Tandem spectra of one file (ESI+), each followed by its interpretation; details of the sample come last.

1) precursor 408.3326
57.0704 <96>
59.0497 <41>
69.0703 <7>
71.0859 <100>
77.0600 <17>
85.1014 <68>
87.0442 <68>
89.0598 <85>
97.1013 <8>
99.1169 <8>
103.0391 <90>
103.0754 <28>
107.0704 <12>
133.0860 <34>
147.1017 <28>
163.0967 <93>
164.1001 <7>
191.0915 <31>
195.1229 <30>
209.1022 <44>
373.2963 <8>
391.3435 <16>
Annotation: C21H46NO6+; most likely C21H42O6 as [M+NH4]+. No structure assigned. Estimated probability 0.98. tR 285 s.
Ranked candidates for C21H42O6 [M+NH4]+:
  2-[2-[2-(2-tridecoxyethoxy)ethoxy]ethoxy]acetic acid, CCCCCCCCCCCCCOCCOCCOCCOCC(=O)O (30%)
  something else (70%)
Annotated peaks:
  57.0704 = C4H9+
  59.0497 = C3H7O+
  69.0703 = C5H9+
  71.0859 = C5H11+
  77.0600 = C3H9O2+
  85.1014 = C6H13+
  87.0442 = C4H7O2+
  97.1013 = C7H13+
  99.1169 = C7H15+
  103.0391 = C4H7O3+
  103.0754 = C5H11O2+
  107.0704 = C4H11O3+
  147.1017 = C7H15O3+
  163.0967 = C7H15O4+
  191.0915 = C8H15O5+
  195.1229 = C8H19O5+
  209.1022 = C8H17O6+
  373.2963 = C21H41O5+

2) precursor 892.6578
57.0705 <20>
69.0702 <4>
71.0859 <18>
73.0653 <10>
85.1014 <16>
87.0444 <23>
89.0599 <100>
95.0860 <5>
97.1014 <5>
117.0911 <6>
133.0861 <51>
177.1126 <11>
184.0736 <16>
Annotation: C44H94NO16+; most likely C44H90O16 as [M+NH4]+. No structure assigned. Estimated probability 0.92. tR 299 s.
Ranked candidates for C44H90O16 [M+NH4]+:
  CCCCCCCCCCCCCCOCCOCCOCCOCCOCCOCCOCCOCCOCCOCCOCCOCCOCCOCCOCCO (30%)
  something else (70%)
Annotated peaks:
  57.0705 = C4H9+
  69.0702 = C5H9+
  71.0859 = C5H11+
  73.0653 = C4H9O+
  85.1014 = C6H13+
  87.0444 = C4H7O2+
  89.0599 = C4H9O2+
  95.0860 = C7H11+
  97.1014 = C7H13+
  117.0911 = C6H13O2+
  133.0861 = C6H13O3+
  177.1126 = C8H17O4+
  184.0736 = C9H12O4+•

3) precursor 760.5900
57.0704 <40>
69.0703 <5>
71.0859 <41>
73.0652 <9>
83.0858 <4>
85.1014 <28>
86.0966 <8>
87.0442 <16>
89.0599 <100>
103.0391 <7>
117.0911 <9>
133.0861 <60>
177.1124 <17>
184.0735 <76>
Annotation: Fragments are those of a phosphatidylcholine. Mass fits PC 34:1, C42H82NO8P, as [M+H]+. tR 285 s.
Annotated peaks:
  57.0704 = C4H9+
  69.0703 = C5H9+
  71.0859 = C5H11+
  73.0652 = C4H9O+
  83.0858 = C6H11+
  85.1014 = C6H13+
  86.0966 = C5H12N+
  87.0442 = C4H7O2+
  103.0391 = C4H7O3+
  117.0911 = C6H13O2+
  184.0735 = C5H15NO4P+

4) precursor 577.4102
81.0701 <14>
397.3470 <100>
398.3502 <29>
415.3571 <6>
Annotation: C34H57O7+; most likely C34H56O7 as [M+H]+. No structure assigned. Estimated probability 0.96. tR 293 s.
Ranked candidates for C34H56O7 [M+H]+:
  CC(C)C(C)CCC(C)C1CCC2C3C(=O)C=C4CC(OC5OC(CO)C(O)C(O)C5O)CCC4(C)C3CCC12C (in silico) (11%)
  CC(C)C(C)CCC(C)C1CCC2C3CC=C4CC(OC5OC(CO)C(O)C(O)C5O)CCC4(C)C3C(=O)CC12C (4%)
  something else (85%)
Annotated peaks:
  81.0701 = C6H9+
  397.3470 = C28H45O+
  415.3571 = C28H47O2+

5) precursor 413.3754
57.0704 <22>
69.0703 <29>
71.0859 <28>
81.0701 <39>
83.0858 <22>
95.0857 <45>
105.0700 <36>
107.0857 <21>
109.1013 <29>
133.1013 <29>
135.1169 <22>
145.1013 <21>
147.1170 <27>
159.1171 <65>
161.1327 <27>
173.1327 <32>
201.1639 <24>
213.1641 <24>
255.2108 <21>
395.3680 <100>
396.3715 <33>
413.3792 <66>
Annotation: Ion formula C29H49O+; adduct and structure open. Class: Steroids and steroid derivatives. Estimated probability 1.00. tR 287 s.
Annotated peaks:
  57.0704 = C4H9+
  69.0703 = C5H9+
  71.0859 = C5H11+
  81.0701 = C6H9+
  83.0858 = C6H11+
  95.0857 = C7H11+
  105.0700 = C8H9+
  107.0857 = C8H11+
  109.1013 = C8H13+
  133.1013 = C10H13+
  135.1169 = C10H15+
  145.1013 = C11H13+
  147.1170 = C11H15+
  159.1171 = C12H15+
  161.1327 = C12H17+
  173.1327 = C13H17+
  201.1639 = C15H21+
  213.1641 = C16H21+
  255.2108 = C19H27+
  395.3680 = C29H47+
  413.3792 = precursor

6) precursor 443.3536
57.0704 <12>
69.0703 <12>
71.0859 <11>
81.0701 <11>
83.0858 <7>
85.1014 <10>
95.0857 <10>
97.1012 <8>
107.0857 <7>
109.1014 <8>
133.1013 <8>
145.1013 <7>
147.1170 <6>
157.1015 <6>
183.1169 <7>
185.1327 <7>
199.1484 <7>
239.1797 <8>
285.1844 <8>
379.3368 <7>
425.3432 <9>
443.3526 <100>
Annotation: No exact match. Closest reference: cholestan-6-oxo-3,5-diol (LMST01010126), CC(C)CCCC(C)C1CCC2C3CC(=O)C4(O)CC(O)CCC4(C)C3CCC12C ([M+H-H2O]+ 401.3414), shifted by +42.0106 (+C2H2O). Ion formula C29H47O3+. Treat the relationship as a lead only. tR 301 s.
Annotated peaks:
  57.0704 = C4H9+
  69.0703 = C5H9+
  71.0859 = C5H11+
  81.0701 = C6H9+
  83.0858 = C6H11+
  95.0857 = C7H11+
  97.1012 = C7H13+
  107.0857 = C8H11+
  109.1014 = C8H13+
  133.1013 = C10H13+
  145.1013 = C11H13+
  147.1170 = C11H15+
  157.1015 = C12H13+
  185.1327 = C14H17+
  199.1484 = C15H19+
  425.3432 = C29H45O2+
  443.3526 = precursor

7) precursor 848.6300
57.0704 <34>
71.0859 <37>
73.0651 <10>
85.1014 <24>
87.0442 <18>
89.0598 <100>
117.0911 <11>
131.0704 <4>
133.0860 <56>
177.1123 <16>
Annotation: C42H90NO15+; most likely C42H86O15 as [M+NH4]+. No structure assigned. Estimated probability 0.96. tR 289 s.
Ranked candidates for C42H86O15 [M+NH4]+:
  CCCCCCCCCCCCCCOCCOCCOCCOCCOCCOCCOCCOCCOCCOCCOCCOCCOCCOCCO (30%)
  something else (70%)
Annotated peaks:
  57.0704 = C4H9+
  71.0859 = C5H11+
  73.0651 = C4H9O+
  85.1014 = C6H13+
  87.0442 = C4H7O2+
  89.0598 = C4H9O2+
  117.0911 = C6H13O2+
  131.0704 = C6H11O3+
  133.0860 = C6H13O3+
  177.1123 = C8H17O4+

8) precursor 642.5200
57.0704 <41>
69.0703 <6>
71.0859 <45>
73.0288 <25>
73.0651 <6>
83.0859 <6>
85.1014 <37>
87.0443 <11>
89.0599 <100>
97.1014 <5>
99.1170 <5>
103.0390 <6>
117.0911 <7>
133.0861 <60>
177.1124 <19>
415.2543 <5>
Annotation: C33H72NO10+; most likely C33H68O10 as [M+NH4]+. No structure assigned. Class: Organooxygen compounds. Estimated probability 0.99. tR 297 s.
Ranked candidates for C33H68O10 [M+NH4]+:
  CCCCCCCCCCCCCCCOCCOCCOCCOCCOCCOCCOCCOCCOCCO (30%)
  something else (70%)
Annotated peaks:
  57.0704 = C4H9+
  69.0703 = C5H9+
  71.0859 = C5H11+
  73.0288 = C3H5O2+
  73.0651 = C4H9O+
  83.0859 = C6H11+
  85.1014 = C6H13+
  87.0443 = C4H7O2+
  89.0599 = C4H9O2+
  97.1014 = C7H13+
  99.1170 = C7H15+
  103.0390 = C4H7O3+
  117.0911 = C6H13O2+
  133.0861 = C6H13O3+
  177.1124 = C8H17O4+
  415.2543 = C18H39O10+

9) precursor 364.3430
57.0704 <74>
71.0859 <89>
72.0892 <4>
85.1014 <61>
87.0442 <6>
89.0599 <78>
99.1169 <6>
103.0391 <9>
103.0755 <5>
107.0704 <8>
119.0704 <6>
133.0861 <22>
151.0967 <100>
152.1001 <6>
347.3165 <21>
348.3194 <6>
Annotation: C20H46NO4+; most likely C20H42O4 as [M+NH4]+. No structure assigned. Estimated probability 0.99. tR 290 s.
Ranked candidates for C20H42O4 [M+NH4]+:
  2-[2-(2-tetradecoxyethoxy)ethoxy]ethanol, CCCCCCCCCCCCCCOCCOCCOCCO (44%)
  something else (56%)
Annotated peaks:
  57.0704 = C4H9+
  71.0859 = C5H11+
  85.1014 = C6H13+
  87.0442 = C4H7O2+
  99.1169 = C7H15+
  103.0391 = C4H7O3+
  103.0755 = C5H11O2+
  107.0704 = C4H11O3+
  119.0704 = C5H11O3+
  151.0967 = C6H15O4+
  347.3165 = C20H43O4+

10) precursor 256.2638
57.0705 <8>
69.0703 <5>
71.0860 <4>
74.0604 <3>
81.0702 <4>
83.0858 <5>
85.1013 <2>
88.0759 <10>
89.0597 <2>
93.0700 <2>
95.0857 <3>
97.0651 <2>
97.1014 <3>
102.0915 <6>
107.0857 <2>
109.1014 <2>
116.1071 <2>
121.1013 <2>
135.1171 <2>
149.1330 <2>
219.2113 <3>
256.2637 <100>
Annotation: Formula C16H33NO, ion [M+H]+. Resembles Palmitamide (CCCCCCCCCCCCCCCC(N)=O) but not peak for peak; possibly an isomer. Chain isomers are possible. tR 298 s.
Annotated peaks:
  57.0705 = C4H9+
  69.0703 = C5H9+
  71.0860 = C5H11+
  74.0604 = C3H8NO+
  81.0702 = C6H9+
  83.0858 = C6H11+
  85.1013 = C6H13+
  88.0759 = C4H10NO+
  93.0700 = C7H9+
  95.0857 = C7H11+
  97.1014 = C7H13+
  102.0915 = C5H12NO+
  107.0857 = C8H11+
  109.1014 = C8H13+
  116.1071 = C6H14NO+
  121.1013 = C9H13+
  256.2637 = precursor

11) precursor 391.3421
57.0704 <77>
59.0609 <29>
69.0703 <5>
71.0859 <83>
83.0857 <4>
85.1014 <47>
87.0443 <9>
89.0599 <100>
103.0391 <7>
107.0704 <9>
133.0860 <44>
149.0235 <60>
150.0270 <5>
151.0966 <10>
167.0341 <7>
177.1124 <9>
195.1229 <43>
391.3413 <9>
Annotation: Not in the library, but it fragments like 3,6,9,12-Tetraoxatetracosan-1-ol (CCCCCCCCCCCCOCCOCCOCCOCCO) offset by +28.0313 = +C2H4. Ion C22H47O5+, neutral C22H46O5. Reads as C2H4 more (chain two carbons longer, or two methyls). The link is tentative. tR 291 s.
Annotated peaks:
  57.0704 = C4H9+
  69.0703 = C5H9+
  71.0859 = C5H11+
  83.0857 = C6H11+
  85.1014 = C6H13+
  87.0443 = C4H7O2+
  107.0704 = C4H11O3+
  151.0966 = C6H15O4+
  195.1229 = C8H19O5+
  391.3413 = precursor

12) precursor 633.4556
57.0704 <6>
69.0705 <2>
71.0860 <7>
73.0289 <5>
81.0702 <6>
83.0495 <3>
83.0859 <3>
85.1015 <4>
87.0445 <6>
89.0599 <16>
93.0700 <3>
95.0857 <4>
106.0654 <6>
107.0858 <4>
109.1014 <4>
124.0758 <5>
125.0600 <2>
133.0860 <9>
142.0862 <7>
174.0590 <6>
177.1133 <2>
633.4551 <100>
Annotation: C32H66NaO10+; most likely C32H66O10 as [M+Na]+. No structure assigned. Another ion of the same compound would help confirm this. Estimated probability 0.91. tR 293 s.
Annotated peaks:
  57.0704 = C4H9+
  69.0705 = C5H9+
  71.0860 = C5H11+
  73.0289 = C3H5O2+
  81.0702 = C6H9+
  83.0495 = C5H7O+
  83.0859 = C6H11+
  85.1015 = C6H13+
  87.0445 = C4H7O2+
  89.0599 = C4H9O2+
  93.0700 = C7H9+
  95.0857 = C7H11+
  107.0858 = C8H11+
  109.1014 = C8H13+
  125.0600 = C7H9O2+
  133.0860 = C6H13O3+
  177.1133 = C8H17O4+
  633.4551 = precursor

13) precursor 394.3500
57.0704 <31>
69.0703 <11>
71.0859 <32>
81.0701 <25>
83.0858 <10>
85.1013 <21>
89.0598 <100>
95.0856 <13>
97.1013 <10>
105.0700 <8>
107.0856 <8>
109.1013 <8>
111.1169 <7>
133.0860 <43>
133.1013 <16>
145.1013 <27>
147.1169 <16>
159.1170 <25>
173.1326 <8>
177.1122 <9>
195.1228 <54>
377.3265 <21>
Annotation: C21H48NO5+; most likely C21H44O5 as [M+NH4]+. No structure assigned. Estimated probability 0.93. tR 295 s.
Ranked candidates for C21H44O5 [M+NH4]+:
  2-[2-[2-(2-tridecoxyethoxy)ethoxy]ethoxy]ethanol, CCCCCCCCCCCCCOCCOCCOCCOCCO (30%)
  2-[2-[2-[2-(11-methyldodecoxy)ethoxy]ethoxy]ethoxy]ethanol, CC(C)CCCCCCCCCCOCCOCCOCCOCCO (5%)
  something else (65%)
Annotated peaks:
  57.0704 = C4H9+
  69.0703 = C5H9+
  71.0859 = C5H11+
  81.0701 = C6H9+
  83.0858 = C6H11+
  85.1013 = C6H13+
  95.0856 = C7H11+
  97.1013 = C7H13+
  105.0700 = C8H9+
  107.0856 = C8H11+
  109.1013 = C8H13+
  111.1169 = C8H15+
  133.1013 = C10H13+
  145.1013 = C11H13+
  147.1169 = C11H15+
  159.1170 = C12H15+
  173.1326 = C13H17+
  195.1228 = C8H19O5+
  377.3265 = C21H45O5+

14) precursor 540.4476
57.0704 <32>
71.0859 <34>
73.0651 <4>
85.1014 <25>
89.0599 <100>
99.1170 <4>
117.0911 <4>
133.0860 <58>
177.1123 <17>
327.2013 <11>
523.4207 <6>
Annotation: C28H62NO8+; most likely C28H58O8 as [M+NH4]+. No structure assigned. Class: Organooxygen compounds. Estimated probability 0.99. tR 297 s.
Ranked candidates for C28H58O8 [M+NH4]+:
  CCCCCCCCCCCCCCOCCOCCOCCOCCOCCOCCOCCO (48%)
  something else (52%)
Annotated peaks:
  57.0704 = C4H9+
  71.0859 = C5H11+
  73.0651 = C4H9O+
  85.1014 = C6H13+
  99.1170 = C7H15+
  117.0911 = C6H13O2+
  327.2013 = C14H31O8+
  523.4207 = C28H59O8+

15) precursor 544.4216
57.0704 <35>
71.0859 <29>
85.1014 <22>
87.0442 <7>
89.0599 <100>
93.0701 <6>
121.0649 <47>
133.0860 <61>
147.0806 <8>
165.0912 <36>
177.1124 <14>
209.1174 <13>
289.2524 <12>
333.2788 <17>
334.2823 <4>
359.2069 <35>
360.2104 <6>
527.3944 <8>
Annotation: Ion formula C30H58NO7+; adduct and structure open. Estimated probability 1.00. tR 302 s.
Annotated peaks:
  57.0704 = C4H9+
  71.0859 = C5H11+
  85.1014 = C6H13+
  87.0442 = C4H7O2+
  93.0701 = C7H9+
  121.0649 = C8H9O+
  147.0806 = C10H11O+
  165.0912 = C10H13O2+
  209.1174 = C12H17O3+
  289.2524 = C20H33O+
  359.2069 = C18H31O7+
  527.3944 = C30H55O7+

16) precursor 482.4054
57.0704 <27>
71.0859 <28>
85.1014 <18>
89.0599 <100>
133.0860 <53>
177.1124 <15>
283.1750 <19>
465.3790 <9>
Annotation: C25H56NO7+; most likely C25H52O7 as [M+NH4]+. No structure assigned. Class: Organooxygen compounds. Estimated probability 1.00. tR 288 s.
Ranked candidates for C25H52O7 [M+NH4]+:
  CCCCCCCCCCCCCOCCOCCOCCOCCOCCOCCO (30%)
  CC(C)CCCCCCCCCCOCCOCCOCCOCCOCCOCCO (11%)
  something else (59%)
Annotated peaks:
  57.0704 = C4H9+
  71.0859 = C5H11+
  85.1014 = C6H13+
  283.1750 = C12H27O7+
  465.3790 = C25H53O7+

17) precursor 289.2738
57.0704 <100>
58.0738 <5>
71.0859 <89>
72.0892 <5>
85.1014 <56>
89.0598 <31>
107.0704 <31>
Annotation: C17H37O3+; most likely C17H36O3 as [M+H]+. No structure assigned. Estimated probability 1.00. tR 285 s.
Ranked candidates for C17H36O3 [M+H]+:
  2-(2-tridecoxyethoxy)ethanol, CCCCCCCCCCCCCOCCOCCO (27%)
  something else (73%)
Annotated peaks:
  57.0704 = C4H9+
  71.0859 = C5H11+
  85.1014 = C6H13+
  107.0704 = C4H11O3+

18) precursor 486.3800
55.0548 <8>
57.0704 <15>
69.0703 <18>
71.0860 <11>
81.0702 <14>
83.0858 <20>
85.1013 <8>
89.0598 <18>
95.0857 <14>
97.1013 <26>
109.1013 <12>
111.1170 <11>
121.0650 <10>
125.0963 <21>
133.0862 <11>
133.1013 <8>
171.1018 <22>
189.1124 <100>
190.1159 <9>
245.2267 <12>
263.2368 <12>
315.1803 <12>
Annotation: C27H52NO6+; most likely C27H48O6 as [M+NH4]+. No structure assigned. Estimated probability 0.93. tR 297 s.
Annotated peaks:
  55.0548 = C4H7+
  57.0704 = C4H9+
  69.0703 = C5H9+
  71.0860 = C5H11+
  81.0702 = C6H9+
  83.0858 = C6H11+
  85.1013 = C6H13+
  95.0857 = C7H11+
  97.1013 = C7H13+
  109.1013 = C8H13+
  111.1170 = C8H15+
  121.0650 = C8H9O+
  125.0963 = C8H13O+
  133.1013 = C10H13+
  171.1018 = C9H15O3+
  189.1124 = C9H17O4+
  245.2267 = C18H29+
  263.2368 = C18H31O+
  315.1803 = C16H27O6+

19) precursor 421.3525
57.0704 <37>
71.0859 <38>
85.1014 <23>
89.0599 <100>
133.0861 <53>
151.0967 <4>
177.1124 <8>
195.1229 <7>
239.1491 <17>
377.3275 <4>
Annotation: C23H49O6+; most likely C23H48O6 as [M+H]+. No structure assigned. Estimated probability 0.98. tR 287 s.
Ranked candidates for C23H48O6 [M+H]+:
  2-[2-[2-[2-(2-tridecoxyethoxy)ethoxy]ethoxy]ethoxy]ethanol, CCCCCCCCCCCCCOCCOCCOCCOCCOCCO (48%)
  something else (52%)
Annotated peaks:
  57.0704 = C4H9+
  71.0859 = C5H11+
  85.1014 = C6H13+
  151.0967 = C6H15O4+
  195.1229 = C8H19O5+
  239.1491 = C10H23O6+
  377.3275 = C21H45O5+

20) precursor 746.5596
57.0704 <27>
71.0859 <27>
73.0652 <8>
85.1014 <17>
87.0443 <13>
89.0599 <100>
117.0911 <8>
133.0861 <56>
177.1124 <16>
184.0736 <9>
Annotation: C37H80NO13+; most likely C37H76O13 as [M+NH4]+. No structure assigned. Estimated probability 0.97. tR 289 s.
Ranked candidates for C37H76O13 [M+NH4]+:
  CCCCCCCCCCCCCOCCOCCOCCOCCOCCOCCOCCOCCOCCOCCOCCOCCO (30%)
  CC(C)CCCCCCCCCCOCCOCCOCCOCCOCCOCCOCCOCCOCCOCCOCCOCCO (6%)
  something else (64%)
Annotated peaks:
  57.0704 = C4H9+
  71.0859 = C5H11+
  73.0652 = C4H9O+
  85.1014 = C6H13+
  87.0443 = C4H7O2+
  89.0599 = C4H9O2+
  117.0911 = C6H13O2+
  133.0861 = C6H13O3+
  177.1124 = C8H17O4+

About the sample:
Organism: Homo sapiens
Acquired on: Q Exactive
Method: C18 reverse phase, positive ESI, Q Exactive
Time: day 4
Material: feces
Extract: ethanol-water (9:1)
